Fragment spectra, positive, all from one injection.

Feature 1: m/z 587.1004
>30%: [339.0473 [C16H12NaO7+], 543.1109 [C24H24NaO13+ (loss of CO2)], 587.1006 [C25H24NaO15+ precursor]]
10-30%: [271.0422 [C9H12NaO8+], 338.0393 [C16H11NaO7+•], 501.1001 [C22H22NaO12+ (loss of C3H2O3)]]
<10%: [167.0315 [C6H8NaO4+], 167.0700 [C9H11O3+], 185.0415 [C6H10NaO5+], 209.0808, 227.0525 [C8H12NaO6+], 323.0168 [C15H8NaO7+], 361.1565]
Likely formula C25H24O15 ([M+Na]+, ion C25H24NaO15+). Class: Flavonoids. RT = 294 s.
Structure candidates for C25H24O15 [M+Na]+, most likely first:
  Isorhamnetin 3-(6''-malonylglucoside), COc1cc(-c2oc3cc(O)cc(O)c3c(=O)c2OC2OC(COC(=O)CC(=O)O)C(O)C(O)C2O)ccc1O: 0.23
  COc1cc(O)c2c(=O)c(OC3OC(COC(=O)CC(=O)O)C(O)C(O)C3O)c(-c3ccc(O)c(O)c3)oc2c1 (in silico): 0.09
  COc1ccc(-c2oc3cc(O)cc(O)c3c(=O)c2OC2OC(COC(=O)CC(=O)O)C(O)C(O)C2O)cc1O (in silico): 0.03
  something else: 0.65

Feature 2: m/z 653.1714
>30%: [347.0761 [C17H15O8+]]
10-30%: [127.0390 [C6H7O3+], 483.2203]
<10%: [92.0639, 98.8865, 145.0498 [C6H9O4+], 147.1099, 240.1944, 438.4387]
Likely formula C29H32O17 ([M+H]+, ion C29H33O17+). RT = 294 s.
Structure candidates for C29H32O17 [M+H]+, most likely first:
  COc1cc(-c2oc3c(OC)c(O)cc(O)c3c(=O)c2OC2OC(COC(=O)CC(C)(O)CC(=O)O)C(O)C(O)C2O)ccc1O: 0.29
  COc1cc(-c2oc3cc(O)c(OC)c(O)c3c(=O)c2OC2OC(COC(=O)CC(C)(O)CC(=O)O)C(O)C(O)C2O)ccc1O (in silico): 0.07
  something else: 0.64

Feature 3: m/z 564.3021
>30%: [115.0391 [C5H7O3+], 189.1637 [C14H21+], 235.1691 [C15H23O2+]]
10-30%: [85.0290 [C4H5O2+], 97.0288 [C5H5O2+], 127.0392 [C6H7O3+], 133.0496 [C5H9O4+], 145.0496 [C6H9O4+], 207.1744 [C14H23O+], 217.1584 [C15H21O+], 259.0804 [C11H15O7+], 295.1023 [C11H19O9+], 379.2111, 397.2227 [C21H33O7+ (loss of C5H13NO5)]]
Likely formula C26H42O12 ([M+NH4]+, ion C26H46NO12+). Class: Prenol lipids. RT = 295 s

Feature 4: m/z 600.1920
>30%: [105.0338 [C7H5O+], 249.0755 [C13H13O5+], 267.0862 [C13H15O6+]]
10-30%: [109.0287 [C6H5O2+], 123.0442 [C7H7O2+], 127.0390 [C6H7O3+]]
<10%: [85.0288 [C4H5O2+], 97.0287 [C5H5O2+], 145.0495 [C6H9O4+], 195.0650, 231.0654 [C13H11O4+]]
Likely formula C26H30O15 ([M+NH4]+, ion C26H34NO15+). Class: Organooxygen compounds. RT = 296 s

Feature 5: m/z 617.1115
>30%: [369.0577 [C17H14NaO8+], 573.1210 [C25H26NaO14+ (loss of CO2)], 617.1111 [C26H26NaO16+ precursor]]
10-30%: [271.0420 [C9H12NaO8+], 368.0505 [C17H13NaO8+•], 531.1097 [C23H24NaO13+ (loss of C3H2O3)]]
<10%: [147.0444, 153.0180 [C7H5O4+], 167.0308 [C6H8NaO4+], 185.0415 [C6H10NaO5+], 227.0521 [C8H12NaO6+], 297.0598, 303.0499 [C15H11O7+], 353.0266 [C16H10NaO8+]]
Likely formula C26H26O16 ([M+Na]+, ion C26H26NaO16+). Class: Flavonoids. RT = 297 s.
Structure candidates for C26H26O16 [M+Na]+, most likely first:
  COc1cc(-c2oc3cc(O)cc(O)c3c(=O)c2OC2OC(COC(=O)CC(=O)O)C(O)C(O)C2O)cc(OC)c1O (in silico): 0.14
  something else: 0.86

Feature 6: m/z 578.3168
>30%: [201.1637 [C15H21+], 219.1742 [C15H23O+]]
10-30%: [381.2283 [C21H33O6+ (loss of C6H15NO6)]]
<10%: [85.0291 [C4H5O2+], 119.0856 [C9H11+], 127.0392, 145.0496 [C6H9O4+], 145.1007 [C11H13+], 159.1171, 173.1325 [C13H17+], 345.2070]
Likely formula C27H44O12 ([M+NH4]+, ion C27H48NO12+). RT = 297 s

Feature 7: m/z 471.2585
>30%: [189.1635 [C14H21+], 273.1847 [C18H25O2+ (loss of C6H14O7)], 291.1953 [C18H27O3+ (loss of C6H12O6)]]
10-30%: [85.0289 [C4H5O2+], 173.1329 [C13H17+], 179.1431 [C12H19O+], 187.1477 [C14H19+], 213.1639 [C16H21+], 231.1740 [C16H23O+], 309.2056 [C18H29O4+ (loss of C6H10O5)], 453.2472 [C24H37O8+ (loss of H2O)], 471.2633 [C24H39O9+ precursor]]
<10%: [145.0494 [C6H9O4+], 255.1737 [C18H23O+]]
Ion formula C24H39O9+; adduct and structure open. RT = 297 s

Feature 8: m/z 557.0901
>30%: [309.0369 [C15H10NaO6+], 557.0903 [C24H22NaO14+ precursor]]
10-30%: [216.1674, 271.0420 [C9H12NaO8+], 513.1010 [C23H22NaO12+ (loss of CO2)]]
<10%: [121.8514, 179.1437, 215.1641, 227.0517 [C8H12NaO6+], 305.0311, 308.0285 [C15H9NaO6+•], 395.2405, 471.0865, 535.3200]
Likely formula C24H22O14 ([M+Na]+, ion C24H22NaO14+). Class: Flavonoids. RT = 301 s.
Structure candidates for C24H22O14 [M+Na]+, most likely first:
  UNII-Y21Y84KXUM, O=C(O)CC(=O)OCC1OC(Oc2c(-c3ccc(O)cc3)oc3cc(O)cc(O)c3c2=O)C(O)C(O)C1O: 0.49
  O=C(O)CC(=O)OC1C(O)C(CO)OC(Oc2c(-c3ccc(O)cc3)oc3cc(O)cc(O)c3c2=O)C1O: 0.13
  O=C(O)CC(=O)OC1C(CO)OC(Oc2c(-c3ccc(O)cc3)oc3cc(O)cc(O)c3c2=O)C(O)C1O: 0.11
  something else: 0.27

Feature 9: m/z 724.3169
>30%: [153.0181 [C7H5O4+], 329.2108 [C21H29O3+]]
10-30%: [283.2056 [C20H27O+], 311.2004 [C21H27O2+], 357.2056 [C22H29O4+], 375.2161 [C22H31O5+], 499.2324 [C28H35O8+]]
<10%: [95.0858, 135.1163, 175.1480, 180.0865 [C6H14NO5+], 233.1168 [C14H17O3+], 301.2163 [C20H29O2+], 545.2397 [C29H37O10+ (loss of C6H13NO5)]]
Likely formula C35H46O15 ([M+NH4]+, ion C35H50NO15+). Class: Prenol lipids. RT = 302 s

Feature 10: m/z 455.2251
>30%: [455.2252 [C21H36NaO9+ precursor]]
10-30%: [203.0524 [C6H12NaO6+], 293.1718 [C15H26NaO4+ (loss of C6H10O5)]]
<10%: [111.0805 [C7H11O+], 275.1624 [C15H24NaO3+ (loss of C6H12O6)], 293.1367 [C14H22NaO5+ (loss of C7H14O4)], 437.2132 [C21H34NaO8+ (loss of H2O)]]
Likely formula C21H36O9 ([M+Na]+, ion C21H36NaO9+). RT = 303 s

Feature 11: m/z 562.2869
>30%: [233.1534 [C15H21O2+]]
10-30%: [187.1480 [C14H19+], 251.1638 [C15H23O3+]]
<10%: [73.0291 [C3H5O2+], 97.0287 [C5H5O2+], 115.0391 [C5H7O3+], 215.1427 [C15H19O+], 269.1748, 365.1953 [C20H29O6+ (loss of C6H15NO6)], 395.2061 [C21H31O7+ (loss of C5H13NO5)], 413.2149]
Likely formula C26H40O12 ([M+NH4]+, ion C26H44NO12+). Class: Prenol lipids. RT = 304 s

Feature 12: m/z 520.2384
>30%: [91.0547 [C7H7+]]
10-30%: [73.0290 [C3H5O2+], 97.0288 [C5H5O2+], 115.0392 [C5H7O3+]]
<10%: [57.0342, 85.0289 [C4H5O2+], 127.0389 [C6H7O3+], 133.0497, 145.0494 [C6H9O4+], 209.1173 [C12H17O3+]]
Ion formula probably C23H38NO12+. RT = 308 s

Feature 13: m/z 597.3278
>30%: [148.1119 [C10H14N+], 192.1017 [C11H14NO2+]]
10-30%: [86.0969 [C5H12N+], 536.2753 [C30H38N3O6+ (loss of C2H7NO)], 597.3287 [C32H45N4O7+ precursor]]
<10%: [216.1380, 242.1176, 295.1655 [C15H23N2O4+], 307.1648 [C16H23N2O4+]]
Likely formula C32H44N4O7 ([M+H]+, ion C32H45N4O7+). Class: Carboxylic acids and derivatives. RT = 311 s

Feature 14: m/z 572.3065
>30%: [189.1636 [C14H21+], 357.2056, 375.2161 [C22H31O5+ (loss of C6H15NO6)]]
10-30%: [190.1715 [C14H22+•]]
<10%: [85.0289 [C4H5O2+], 145.0494 [C6H9O4+], 169.0493, 180.0864 [C6H14NO5+], 191.1793 [C14H23+], 207.1745, 215.1792, 329.2106 [C21H29O3+], 339.1950, 410.2533 [C22H36NO6+ (loss of C6H10O5)]]
Likely formula C28H42O11 ([M+NH4]+, ion C28H46NO11+). RT = 311 s

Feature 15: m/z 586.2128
>30%: [91.0547 [C7H7+]]
10-30%: [85.0289 [C4H5O2+], 97.0288 [C5H5O2+], 145.0495 [C6H9O4+]]
<10%: [127.0390 [C6H7O3+], 245.0807 [C14H13O4+]]
Likely formula C26H32O14 ([M+NH4]+, ion C26H36NO14+). RT = 312 s

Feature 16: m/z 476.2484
>30%: [119.0856 [C9H11+], 133.1012 [C10H13+], 175.1481 [C13H19+]]
10-30%: [127.0392 [C6H7O3+], 193.1587 [C13H21O+], 211.1690 [C13H23O2+]]
<10%: [85.0288 [C4H5O2+], 95.0859 [C7H11+], 99.0808, 105.0185 [C3H5O4+], 135.1167 [C10H15+], 145.0497 [C6H9O4+], 231.0504]
Likely formula C22H34O10 ([M+NH4]+, ion C22H38NO10+). RT = 314 s.
Structure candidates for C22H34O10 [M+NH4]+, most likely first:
  CC1=CC(=O)CC(C)(C)C1CCC(C)OC1OC(COC(=O)CC(=O)O)C(O)C(O)C1O: 0.38
  CC(=O)CCC1=C(C)CC(OC2OC(COC(=O)CC(=O)O)C(O)C(O)C2O)CC1(C)C (in silico): 0.04
  something else: 0.58

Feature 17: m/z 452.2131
>30%: [127.0391 [C6H7O3+], 169.1223 [C10H17O2+]]
10-30%: [85.0289 [C4H5O2+], 97.0288 [C5H5O2+], 105.0186 [C3H5O4+], 109.0286 [C6H5O2+], 141.1275 [C9H17O+], 145.0494 [C6H9O4+], 231.0503 [C9H11O7+]]
<10%: [81.0342 [C5H5O+], 87.0081 [C3H3O3+], 99.0444 [C5H7O2+], 104.1074, 187.1330 [C10H19O3+]]
Likely formula C19H30O11 ([M+NH4]+, ion C19H34NO11+). RT = 316 s

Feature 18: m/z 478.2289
>30%: [195.1377 [C12H19O2+], 213.1485 [C12H21O3+]]
10-30%: [85.0289 [C4H5O2+], 105.0186 [C3H5O4+], 127.0390 [C6H7O3+], 135.1167 [C10H15+], 159.1168 [C12H15+], 177.1272 [C12H17O+], 177.1636 [C13H21+]]
<10%: [95.0859 [C7H11+], 145.0497 [C6H9O4+], 149.1326 [C11H17+], 195.1744 [C13H23O+], 231.0500 [C9H11O7+]]
Likely formula C21H32O11 ([M+NH4]+, ion C21H36NO11+). RT = 316 s

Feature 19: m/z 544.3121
>30%: [301.2160 [C20H29O2+]]
10-30%: [319.2265 [C20H31O3+], 347.2216 [C21H31O4+ (loss of C6H15NO6)]]
<10%: [133.1016, 137.1322, 175.1481, 255.2103 [C19H27+], 273.2207, 283.2053]
Likely formula C27H42O10 ([M+NH4]+, ion C27H46NO10+). Class: Prenol lipids. RT = 319 s

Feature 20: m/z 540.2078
>30%: [91.0547 [C7H7+], 107.0495 [C7H7O+]]
10-30%: [73.0290 [C3H5O2+], 85.0289 [C4H5O2+], 97.0288 [C5H5O2+], 115.0391 [C5H7O3+], 133.0495 [C5H9O4+], 145.0493 [C6H9O4+]]
<10%: [69.0341, 127.0392 [C6H7O3+], 149.0598 [C9H9O2+], 163.0603 [C6H11O5+], 191.0704 [C11H11O3+], 229.0861 [C14H13O3+]]
Likely formula C25H30O12 ([M+NH4]+, ion C25H34NO12+). RT = 320 s

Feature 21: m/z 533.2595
>30%: [85.0289 [C4H5O2+], 127.0391 [C6H7O3+], 145.0495 [C6H9O4+], 191.1429 [C13H19O+]]
10-30%: [97.0287 [C5H5O2+], 135.0805 [C9H11O+], 165.1272 [C11H17O+], 193.1590 [C13H21O+], 209.1538 [C13H21O2+], 285.0754 [C16H13O5+], 487.1830, 533.2599 [C25H41O12+ precursor]]
<10%: [69.0341 [C4H5O+], 91.0392 [C3H7O3+]]
Ion formula C25H41O12+; adduct and structure open. RT = 320 s

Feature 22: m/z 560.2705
>30%: [231.1377 [C15H19O2+], 249.1483 [C15H21O3+]]
10-30%: [73.0290 [C3H5O2+], 185.1324 [C14H17+], 191.1065 [C12H15O2+], 213.1267 [C15H17O+]]
<10%: [85.0289 [C4H5O2+], 97.0287 [C5H5O2+], 115.0392 [C5H7O3+], 145.0494 [C6H9O4+], 161.0960 [C11H13O+], 173.0959 [C12H13O+], 175.0753 [C11H11O2+], 189.0905 [C12H13O2+]]
Likely formula C26H38O12 ([M+NH4]+, ion C26H42NO12+). Class: Prenol lipids. RT = 321 s

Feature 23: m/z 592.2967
>30%: [85.0289 [C4H5O2+], 145.0494 [C6H9O4+], 215.1426 [C15H19O+], 233.1535 [C15H21O2+], 251.1641 [C15H23O3+]]
10-30%: [97.0288 [C5H5O2+], 127.0389 [C6H7O3+], 163.0603 [C6H11O5+], 187.1482 [C14H19+]]
<10%: [91.0396 [C3H7O3+], 191.1077 [C12H15O2+], 205.1586 [C14H21O+], 405.0874, 476.5772]
Likely formula C27H42O13 ([M+NH4]+, ion C27H46NO13+). Class: Prenol lipids. RT = 325 s

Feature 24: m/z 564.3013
>30%: [115.0391 [C5H7O3+], 235.1690 [C15H23O2+]]
10-30%: [73.0290 [C3H5O2+], 85.0289 [C4H5O2+], 95.0859 [C7H11+], 97.0288 [C5H5O2+], 127.0390 [C6H7O3+], 145.0493 [C6H9O4+], 189.1637 [C14H21+]]
<10%: [81.0705 [C6H9+], 133.0495 [C5H9O4+], 161.1324 [C12H17+], 217.1587 [C15H21O+], 259.0817 [C11H15O7+]]
Likely formula C26H42O12 ([M+NH4]+, ion C26H46NO12+). Class: Prenol lipids. RT = 331 s

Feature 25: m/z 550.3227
>30%: [97.0288 [C5H5O2+], 115.0393 [C5H7O3+], 203.1793 [C15H23+], 221.1897 [C15H25O+]]
10-30%: [73.0290, 85.0288 [C4H5O2+], 95.0859 [C7H11+], 127.0389 [C6H7O3+], 133.0495 [C5H9O4+], 133.1012 [C10H13+], 145.0497 [C6H9O4+], 147.1169 [C11H15+], 219.1741]
<10%: [119.0857 [C9H11+]]
Level 3: related to the [M+NH4]+ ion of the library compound, CC(O)C=CC1C(C)CC(OC2OC(COC3OCC(O)(CO)C3O)C(O)C(O)C2O)CC1(C)C, with +C2H2 (+26.0157 Da). That gives C26H44O11 ([M+NH4]+). Suggests C2H2 more (two carbons and a double bond). Treat the relationship as a lead only. RT = 333 s

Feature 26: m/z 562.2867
>30%: [215.1429 [C15H19O+], 233.1534 [C15H21O2+], 251.1640 [C15H23O3+]]
10-30%: [187.1480 [C14H19+]]
<10%: [73.0290 [C3H5O2+], 97.0288 [C5H5O2+], 115.0389 [C5H7O3+], 205.1585 [C14H21O+]]
Likely formula C26H40O12 ([M+NH4]+, ion C26H44NO12+). Class: Prenol lipids. RT = 336 s

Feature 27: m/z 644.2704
>30%: [105.0338 [C7H5O+], 151.0752 [C9H11O2+], 249.0751 [C13H13O5+], 267.0871 [C13H15O6+], 287.1278 [C17H19O4+], 313.1433 [C19H21O4+], 331.1535 [C19H23O5+]]
10-30%: [109.0287 [C6H5O2+], 127.0388 [C6H7O3+], 137.0594 [C8H9O2+], 163.0752 [C10H11O2+], 177.0911 [C11H13O2+], 189.0911 [C12H13O2+], 621.2932]
Ion formula C33H42NO12+; adduct and structure open. Class: 2-arylbenzofuran flavonoids. RT = 337 s

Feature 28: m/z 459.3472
>30%: [85.0654 [C5H9O+], 189.1636 [C14H21+], 203.1792 [C15H23+], 441.3361 [C29H45O3+ (loss of H2O)], 459.3466 [C29H47O4+ precursor]]
10-30%: [95.0860 [C7H11+], 163.1481 [C12H19+], 187.1480 [C14H19+], 191.1796 [C14H23+], 201.1634 [C15H21+], 207.1743 [C14H23O+], 235.1684 [C15H23O2+], 395.3329 [C28H43O+ (loss of CH2O2 + H2O)], 413.3409 [C28H45O2+ (loss of CH2O2)]]
Ion formula C29H47O4+; adduct and structure open. RT = 337 s

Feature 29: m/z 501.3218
>30%: [419.2935 [C29H39O2+ (loss of CH6O4)], 437.3053 [C29H41O3+ (loss of CH2O2 + H2O)], 455.3148 [C29H43O4+ (loss of CH2O2)], 465.2984 [C30H41O4+ (loss of 2 H2O)], 483.3117 [C30H43O5+ (loss of H2O)], 501.3211 [C30H45O6+ precursor]]
10-30%: [119.0858 [C9H11+], 173.1329 [C13H17+], 175.1486 [C13H19+], 181.1220 [C11H17O2+], 203.1431 [C14H19O+], 217.1579 [C15H21O+], 219.1379 [C14H19O2+], 453.2995 [C29H41O4+ (loss of CH4O2)]]
Ion formula C30H45O6+; adduct and structure open. RT = 348 s

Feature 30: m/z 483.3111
>30%: [419.2940 [C29H39O2+ (loss of CH2O2 + H2O)], 437.3053 [C29H41O3+ (loss of CH2O2)], 465.2991 [C30H41O4+ (loss of H2O)], 483.3104 [C30H43O5+ precursor]]
10-30%: [145.1016 [C11H13+], 173.1322 [C13H17+], 175.1483 [C13H19+], 191.1428 [C13H19O+], 203.1428 [C14H19O+], 217.1587 [C15H21O+], 219.1381 [C14H19O2+], 401.2838 [C29H37O+ (loss of CH6O4)], 447.2891 [C30H39O3+ (loss of 2 H2O)], 453.3002 [C29H41O4+ (loss of CH2O)]]
Ion formula probably C30H43O5+. This ion alone may not settle the call. RT = 348 s

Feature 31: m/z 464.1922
>30%: [105.0338 [C7H5O+], 249.0756 [C13H13O5+], 267.0861 [C13H15O6+ (loss of C10H15NO3)]]
10-30%: [85.0290 [C4H5O2+], 97.0286 [C5H5O2+], 109.0287 [C6H5O2+], 123.0441 [C7H7O2+], 127.0390 [C6H7O3+]]
<10%: [81.0341, 145.0494 [C6H9O4+], 163.0756, 231.0654 [C13H11O4+]]
Likely formula C23H26O9 ([M+NH4]+, ion C23H30NO9+). RT = 362 s.
Structure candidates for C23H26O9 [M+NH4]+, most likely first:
  CC(=O)CCc1ccc(OC2OC(COC(=O)c3ccccc3)C(O)C(O)C2O)c(O)c1 (in silico): 0.11
  COc1cc(C=CCO)ccc1OC1OC(COC(=O)c2ccccc2)C(O)C(O)C1O (in silico): 0.04
  something else: 0.85

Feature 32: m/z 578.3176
>30%: [85.0289 [C4H5O2+], 127.0389 [C6H7O3+], 145.0495 [C6H9O4+], 191.1792 [C14H23+], 237.1847 [C15H25O2+]]
10-30%: [97.0288 [C5H5O2+], 163.0598 [C6H11O5+], 219.1746 [C15H23O+], 381.2263 [C21H33O6+ (loss of C6H15NO6)]]
<10%: [91.0395 [C3H7O3+], 95.0860 [C7H11+], 187.0056, 232.8950, 392.7074]
Likely formula C27H44O12 ([M+NH4]+, ion C27H48NO12+). RT = 362 s

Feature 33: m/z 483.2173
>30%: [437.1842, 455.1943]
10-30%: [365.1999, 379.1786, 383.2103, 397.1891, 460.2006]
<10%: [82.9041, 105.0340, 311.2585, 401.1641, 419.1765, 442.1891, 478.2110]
No confident match or formula. RT = 366 s

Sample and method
Organism or sample type: Paeonia
Mass spectrometer: Orbitrap Fusion
Material: stem
Setting: botanical garden, adult live plants
Study: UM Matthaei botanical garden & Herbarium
